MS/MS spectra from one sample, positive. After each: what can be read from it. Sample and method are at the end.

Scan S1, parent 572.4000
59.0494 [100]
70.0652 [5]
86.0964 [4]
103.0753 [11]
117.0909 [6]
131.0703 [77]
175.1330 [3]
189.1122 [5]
Likely formula C27H54O11 ([M+NH4]+, ion C27H58NO11+). Retention 2.7 min.
Peaks:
  59.0494 C3H7O+
  103.0753 C5H11O2+
  117.0909 C6H13O2+
  131.0703 C6H11O3+
  189.1122 C9H17O4+
Ranked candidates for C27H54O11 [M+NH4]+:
  CC(O)COC(C)COC(C)COC(C)COC(C)COC(C)COC(C)COC(C)COC(C)C(=O)O (in silico) (0.10)
  CC(O)COC(C)COC(C)COC(C)C(=O)OC(C)COC(C)COC(C)COC(C)COC(C)CO (0.08)
  CC(O)COC(C)COC(C)COC(C)COC(C)COC(C)COC(C)COC(C)COCCC(=O)O (0.07)
  something else (0.75)

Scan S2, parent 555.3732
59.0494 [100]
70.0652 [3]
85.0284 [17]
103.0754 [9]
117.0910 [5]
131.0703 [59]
Ion formula C27H55O11+; adduct and structure open. Retention 2.7 min.
Peaks:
  59.0494 C3H7O+
  85.0284 C4H5O2+
  103.0754 C5H11O2+
  117.0910 C6H13O2+
  131.0703 C6H11O3+

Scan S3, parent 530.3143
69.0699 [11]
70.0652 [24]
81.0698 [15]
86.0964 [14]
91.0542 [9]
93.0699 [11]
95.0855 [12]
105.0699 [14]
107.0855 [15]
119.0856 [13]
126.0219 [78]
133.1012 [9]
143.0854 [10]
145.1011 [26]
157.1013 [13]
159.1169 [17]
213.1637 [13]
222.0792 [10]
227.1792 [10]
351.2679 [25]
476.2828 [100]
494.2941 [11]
Level 3: related to the [M+H]+ ion of (((3a,7a,22S)-3,7,22-trihydroxy-24-oxocholan-24-yl)amino)ethanesulfonic acid, CC(CC(O)C(=O)NCCS(=O)(=O)O)C1CCC2C3C(O)CC4CC(O)CCC4(C)C3CCC12C, with +CH2 (+14.0157 Da). That gives C27H47NO7S ([M+H]+). The scaffold is a hypothesis. Retention 2.7 min.
Peaks:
  69.0699 C5H9+
  81.0698 C6H9+
  91.0542 C7H7+
  93.0699 C7H9+
  95.0855 C7H11+
  105.0699 C8H9+
  107.0855 C8H11+
  119.0856 C9H11+
  126.0219 C2H8NO3S+
  133.1012 C10H13+
  143.0854 C11H11+
  145.1011 C11H13+
  157.1013 C12H13+
  159.1169 C12H15+
  213.1637 C16H21+
  222.0792 C8H16NO4S+
  227.1792 C17H23+
  351.2679 C25H35O+

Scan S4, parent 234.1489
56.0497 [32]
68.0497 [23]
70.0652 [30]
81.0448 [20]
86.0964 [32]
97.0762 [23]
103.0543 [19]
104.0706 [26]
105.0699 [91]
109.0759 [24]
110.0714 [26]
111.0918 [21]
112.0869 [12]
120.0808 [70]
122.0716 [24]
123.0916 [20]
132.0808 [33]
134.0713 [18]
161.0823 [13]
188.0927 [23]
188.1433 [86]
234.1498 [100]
Ion formula C14H20NO2+; adduct and structure open. Retention 4.8 min.
Peaks:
  56.0497 C3H6N+
  68.0497 C4H6N+
  70.0652 C4H8N+
  86.0964 C5H12N+
  103.0543 C8H7+
  104.0706 C4H10NO2+
  105.0699 C8H9+
  120.0808 C8H10N+
  132.0808 C9H10N+
  188.1433 C13H18N+
  234.1498 precursor

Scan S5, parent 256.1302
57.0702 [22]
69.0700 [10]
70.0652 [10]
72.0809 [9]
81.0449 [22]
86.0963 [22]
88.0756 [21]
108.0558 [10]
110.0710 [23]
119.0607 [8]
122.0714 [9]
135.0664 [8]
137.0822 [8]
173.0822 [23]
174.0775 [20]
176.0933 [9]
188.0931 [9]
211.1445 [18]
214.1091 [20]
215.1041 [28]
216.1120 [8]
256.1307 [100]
Ion formula C12H14N7+; adduct and structure open. Another ion of the same compound would help confirm this. Retention 5.3 min.
Peaks:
  57.0702 C4H9+
  69.0700 C5H9+
  70.0652 C4H8N+
  72.0809 C4H10N+
  81.0449 C4H5N2+
  108.0558 C5H6N3+
  110.0710 C5H8N3+
  119.0607 C7H7N2+
  122.0714 C6H8N3+
  135.0664 C6H7N4+
  137.0822 C6H9N4+
  173.0822 C9H9N4+
  174.0775 C8H8N5+
  176.0933 C8H10N5+
  188.0931 C9H10N5+
  214.1091 C11H12N5+
  215.1041 C10H11N6+
  216.1120 C10H12N6+•
  256.1307 precursor

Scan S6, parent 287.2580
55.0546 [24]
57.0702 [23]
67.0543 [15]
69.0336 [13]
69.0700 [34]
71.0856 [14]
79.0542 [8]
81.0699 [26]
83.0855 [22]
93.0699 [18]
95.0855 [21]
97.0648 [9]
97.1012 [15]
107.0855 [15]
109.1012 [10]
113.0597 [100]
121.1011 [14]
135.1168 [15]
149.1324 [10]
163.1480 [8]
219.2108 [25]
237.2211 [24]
Level 3: related to the [M+H]+ ion of 16-hydroxypalmitic acid, O=C(O)CCCCCCCCCCCCCCCO, with +CH2 (+14.0157 Da). Ion C17H35O3+, neutral C17H34O3. The formula is firmer than the structure. Retention 3.1 min.
Peaks:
  55.0546 C4H7+
  57.0702 C4H9+
  67.0543 C5H7+
  69.0700 C5H9+
  71.0856 C5H11+
  79.0542 C6H7+
  81.0699 C6H9+
  83.0855 C6H11+
  93.0699 C7H9+
  95.0855 C7H11+
  97.0648 C6H9O+
  97.1012 C7H13+
  107.0855 C8H11+
  109.1012 C8H13+
  121.1011 C9H13+
  135.1168 C10H15+
  149.1324 C11H17+
  219.2108 C16H27+
  237.2211 C16H29O+

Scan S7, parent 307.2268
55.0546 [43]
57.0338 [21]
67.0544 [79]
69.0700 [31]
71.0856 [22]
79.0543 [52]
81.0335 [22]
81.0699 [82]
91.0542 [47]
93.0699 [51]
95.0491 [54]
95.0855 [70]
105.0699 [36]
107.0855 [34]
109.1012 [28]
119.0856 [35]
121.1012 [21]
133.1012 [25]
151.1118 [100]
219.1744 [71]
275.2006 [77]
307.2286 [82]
Ion formula C19H31O3+; adduct and structure open. Retention 3.1 min.
Peaks:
  55.0546 C4H7+
  57.0338 C3H5O+
  67.0544 C5H7+
  69.0700 C5H9+
  71.0856 C5H11+
  79.0543 C6H7+
  81.0335 C5H5O+
  81.0699 C6H9+
  91.0542 C7H7+
  93.0699 C7H9+
  95.0491 C6H7O+
  95.0855 C7H11+
  105.0699 C8H9+
  107.0855 C8H11+
  109.1012 C8H13+
  119.0856 C9H11+
  121.1012 C9H13+
  133.1012 C10H13+
  151.1118 C10H15O+
  219.1744 C15H23O+
  275.2006 C18H27O2+
  307.2286 precursor

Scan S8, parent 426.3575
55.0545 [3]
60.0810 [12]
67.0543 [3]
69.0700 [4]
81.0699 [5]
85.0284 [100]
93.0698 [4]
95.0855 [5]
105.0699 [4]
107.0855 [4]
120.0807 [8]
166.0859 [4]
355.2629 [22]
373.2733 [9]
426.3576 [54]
acylcarnitine; CAR 18:1; C25H47NO4; [M+H]+. Retention 2.9 min.
Peaks:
  60.0810 C3H10N+
  81.0699 C6H9+
  85.0284 C4H5O2+
  93.0698 C7H9+
  95.0855 C7H11+
  120.0807 C8H10N+
  166.0859 C9H12NO2+
  426.3576 precursor

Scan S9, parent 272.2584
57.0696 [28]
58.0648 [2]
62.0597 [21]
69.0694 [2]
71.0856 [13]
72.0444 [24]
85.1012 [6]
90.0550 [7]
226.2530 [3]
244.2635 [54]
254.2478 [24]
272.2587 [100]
Likely formula C16H33NO2 ([M+H]+, ion C16H34NO2+). Retention 3.0 min.
Peaks:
  57.0696 C4H9+
  62.0597 C2H8NO+
  71.0856 C5H11+
  72.0444 C3H6NO+
  85.1012 C6H13+
  90.0550 C3H8NO2+
  226.2530 C15H32N+
  244.2635 C15H34NO+
  254.2478 C16H32NO+
  272.2587 precursor

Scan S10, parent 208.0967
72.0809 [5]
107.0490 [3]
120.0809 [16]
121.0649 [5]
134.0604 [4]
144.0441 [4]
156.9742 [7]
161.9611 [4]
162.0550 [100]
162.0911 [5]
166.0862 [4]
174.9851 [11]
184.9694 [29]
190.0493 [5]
Likely formula C11H13NO3 ([M+H]+, ion C11H14NO3+). Retention 7.2 min.
Peaks:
  72.0809 C4H10N+
  120.0809 C8H10N+
  121.0649 C8H9O+
  134.0604 C8H8NO+
  162.0550 C9H8NO2+
  162.0911 C10H12NO+
  166.0862 C9H12NO2+
Ranked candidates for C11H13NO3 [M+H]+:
  N-acetylphenylalanine, CC(=O)NC(Cc1ccccc1)C(=O)O (0.49)
  ethyl 2-acetamidobenzoate, CCOC(=O)c1ccccc1NC(C)=O (0.04)
  something else (0.47)

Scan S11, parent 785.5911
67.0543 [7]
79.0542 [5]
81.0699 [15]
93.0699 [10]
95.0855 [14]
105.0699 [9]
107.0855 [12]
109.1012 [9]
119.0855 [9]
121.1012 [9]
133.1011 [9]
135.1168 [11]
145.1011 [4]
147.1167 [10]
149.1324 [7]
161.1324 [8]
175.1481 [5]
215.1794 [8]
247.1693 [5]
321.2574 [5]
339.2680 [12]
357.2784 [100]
Ion formula C48H81O8+; adduct and structure open. Class: Steroids and steroid derivatives. Retention 2.9 min.
Peaks:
  67.0543 C5H7+
  79.0542 C6H7+
  81.0699 C6H9+
  93.0699 C7H9+
  95.0855 C7H11+
  105.0699 C8H9+
  107.0855 C8H11+
  109.1012 C8H13+
  119.0855 C9H11+
  121.1012 C9H13+
  133.1011 C10H13+
  135.1168 C10H15+
  145.1011 C11H13+
  147.1167 C11H15+
  149.1324 C11H17+
  161.1324 C12H17+
  175.1481 C13H19+
  215.1794 C16H23+
  247.1693 C16H23O2+
  321.2574 C24H33+
  339.2680 C24H35O+
  357.2784 C24H37O2+
Ranked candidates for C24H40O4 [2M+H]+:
  Deoxycholic acid, CC(CCC(=O)O)C1CCC2C3CCC4CC(O)CCC4(C)C3CC(O)C12C (0.30)
  ChenoDeoxyCholic acid, CC(CCC(=O)O)C1CCC2C3C(O)CC4CC(O)CCC4(C)C3CCC12C (0.04)
  something else (0.66)

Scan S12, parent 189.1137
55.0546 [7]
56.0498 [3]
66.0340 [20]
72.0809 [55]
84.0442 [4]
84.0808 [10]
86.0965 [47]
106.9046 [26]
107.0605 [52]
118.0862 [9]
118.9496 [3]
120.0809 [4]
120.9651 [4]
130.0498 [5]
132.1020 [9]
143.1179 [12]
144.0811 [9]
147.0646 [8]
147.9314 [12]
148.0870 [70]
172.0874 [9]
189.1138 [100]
Ion formula probably C10H13N4+. Retention 5.6 min.
Peaks:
  55.0546 C4H7+
  56.0498 C3H6N+
  66.0340 C4H4N+
  72.0809 C4H10N+
  84.0808 C5H10N+
  107.0605 C6H7N2+
  120.0809 C8H10N+
  148.0870 C8H10N3+
  172.0874 C10H10N3+
  189.1138 precursor

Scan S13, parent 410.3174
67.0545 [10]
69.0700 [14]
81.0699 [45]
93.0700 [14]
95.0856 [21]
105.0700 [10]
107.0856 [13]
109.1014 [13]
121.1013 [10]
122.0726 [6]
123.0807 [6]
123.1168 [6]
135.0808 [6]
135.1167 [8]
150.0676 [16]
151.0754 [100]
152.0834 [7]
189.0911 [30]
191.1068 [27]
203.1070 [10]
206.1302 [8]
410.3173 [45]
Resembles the [M]+ spectrum of delta-Tocotrienol (CC(C)=CCCC(C)=CCCC(C)=CCCC1(C)CCc2cc(O)cc(C)c2O1, m/z 396.3023); the precursor differs by +CH2. Ion formula C28H42O2+. Reads as one more CH2 (methylated form or homolog). Treat the relationship as a lead only. Retention 3.6 min.
Peaks:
  69.0700 C5H9+
  81.0699 C6H9+
  93.0700 C7H9+
  95.0856 C7H11+
  107.0856 C8H11+
  109.1014 C8H13+
  121.1013 C9H13+
  123.0807 C8H11O+
  123.1168 C9H15+
  135.0808 C9H11O+
  135.1167 C10H15+
  150.0676 C9H10O2+•
  151.0754 C9H11O2+
  189.0911 C12H13O2+
  191.1068 C12H15O2+
  203.1070 C13H15O2+
  410.3173 precursor

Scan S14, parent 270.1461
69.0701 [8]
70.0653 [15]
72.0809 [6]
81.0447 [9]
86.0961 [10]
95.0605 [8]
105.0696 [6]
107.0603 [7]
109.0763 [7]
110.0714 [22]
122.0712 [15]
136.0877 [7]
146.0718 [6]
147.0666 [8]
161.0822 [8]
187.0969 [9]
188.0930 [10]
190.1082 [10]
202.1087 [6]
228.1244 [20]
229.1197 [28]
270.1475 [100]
Ion formula C13H16N7+; adduct and structure open. Another ion of the same compound would help confirm this. Retention 5.3 min.
Peaks:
  69.0701 C5H9+
  70.0653 C4H8N+
  72.0809 C4H10N+
  81.0447 C4H5N2+
  86.0961 C5H12N+
  95.0605 C5H7N2+
  105.0696 C8H9+
  107.0603 C6H7N2+
  109.0763 C6H9N2+
  110.0714 C5H8N3+
  122.0712 C6H8N3+
  136.0877 C7H10N3+
  146.0718 C8H8N3+
  147.0666 C7H7N4+
  161.0822 C8H9N4+
  187.0969 C10H11N4+
  188.0930 C9H10N5+
  190.1082 C9H12N5+
  202.1087 C10H12N5+
  228.1244 C12H14N5+
  229.1197 C11H13N6+
  270.1475 precursor

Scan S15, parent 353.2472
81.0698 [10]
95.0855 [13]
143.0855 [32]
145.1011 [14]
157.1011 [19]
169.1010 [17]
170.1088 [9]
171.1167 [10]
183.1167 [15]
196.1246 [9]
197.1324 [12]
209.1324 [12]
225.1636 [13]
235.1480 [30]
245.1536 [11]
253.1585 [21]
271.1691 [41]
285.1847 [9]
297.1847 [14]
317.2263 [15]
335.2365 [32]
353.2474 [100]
Ion formula C24H33O2+; adduct and structure open. Class: Steroids and steroid derivatives. Retention 2.6 min.
Peaks:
  81.0698 C6H9+
  95.0855 C7H11+
  143.0855 C11H11+
  145.1011 C11H13+
  157.1011 C12H13+
  169.1010 C13H13+
  170.1088 C13H14+•
  171.1167 C13H15+
  183.1167 C14H15+
  196.1246 C15H16+•
  197.1324 C15H17+
  209.1324 C16H17+
  225.1636 C17H21+
  235.1480 C18H19+
  245.1536 C16H21O2+
  253.1585 C18H21O+
  271.1691 C18H23O2+
  285.1847 C19H25O2+
  297.1847 C20H25O2+
  317.2263 C24H29+
  335.2365 C24H31O+
  353.2474 precursor

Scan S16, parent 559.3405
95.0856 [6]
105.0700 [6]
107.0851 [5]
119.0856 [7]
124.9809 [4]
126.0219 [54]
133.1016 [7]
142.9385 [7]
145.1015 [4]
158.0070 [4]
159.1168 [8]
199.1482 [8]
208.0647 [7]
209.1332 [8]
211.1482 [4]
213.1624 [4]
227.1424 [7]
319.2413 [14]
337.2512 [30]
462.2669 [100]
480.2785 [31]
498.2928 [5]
Formula only (level 4): C28H47NO7S, [M+NH4]+. Retention 4.7 min.
Peaks:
  95.0856 C7H11+
  105.0700 C8H9+
  107.0851 C8H11+
  119.0856 C9H11+
  126.0219 C2H8NO3S+
  133.1016 C10H13+
  159.1168 C12H15+
  199.1482 C15H19+
  208.0647 C7H14NO4S+
  209.1332 C16H17+
  211.1482 C16H19+
  227.1424 C16H19O+
  319.2413 C16H35N2O2S+
  337.2512 C16H37N2O3S+
  462.2669 C26H40NO4S+
  480.2785 C26H42NO5S+

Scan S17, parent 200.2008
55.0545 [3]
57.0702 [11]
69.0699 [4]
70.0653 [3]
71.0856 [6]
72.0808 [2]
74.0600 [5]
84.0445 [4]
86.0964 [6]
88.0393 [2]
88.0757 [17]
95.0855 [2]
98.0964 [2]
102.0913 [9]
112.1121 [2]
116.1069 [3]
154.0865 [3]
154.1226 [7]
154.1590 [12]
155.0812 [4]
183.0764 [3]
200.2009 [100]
Likely formula C12H25NO ([M+H]+, ion C12H26NO+). Retention 2.9 min.
Peaks:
  55.0545 C4H7+
  57.0702 C4H9+
  69.0699 C5H9+
  70.0653 C4H8N+
  71.0856 C5H11+
  72.0808 C4H10N+
  74.0600 C3H8NO+
  86.0964 C5H12N+
  88.0757 C4H10NO+
  95.0855 C7H11+
  98.0964 C6H12N+
  102.0913 C5H12NO+
  112.1121 C7H14N+
  116.1069 C6H14NO+
  154.1590 C10H20N+
  200.2009 precursor
Ranked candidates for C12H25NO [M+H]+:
  Dodecanamide, CCCCCCCCCCCC(N)=O (0.44)
  something else (0.56)

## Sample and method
Sample origin: Mus musculus
MS platform: Q Exactive
Study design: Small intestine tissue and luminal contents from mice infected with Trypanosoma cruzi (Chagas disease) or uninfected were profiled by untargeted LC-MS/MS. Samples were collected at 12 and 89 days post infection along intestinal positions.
This injection: method: C8 reverse phase, positive mode, Q Exactive ddMS2; material: small intestine contents; time: 89 days post infection; treatment: Trypanosoma cruzi infection
Project: Mice GIMap Small-Intestine Positive
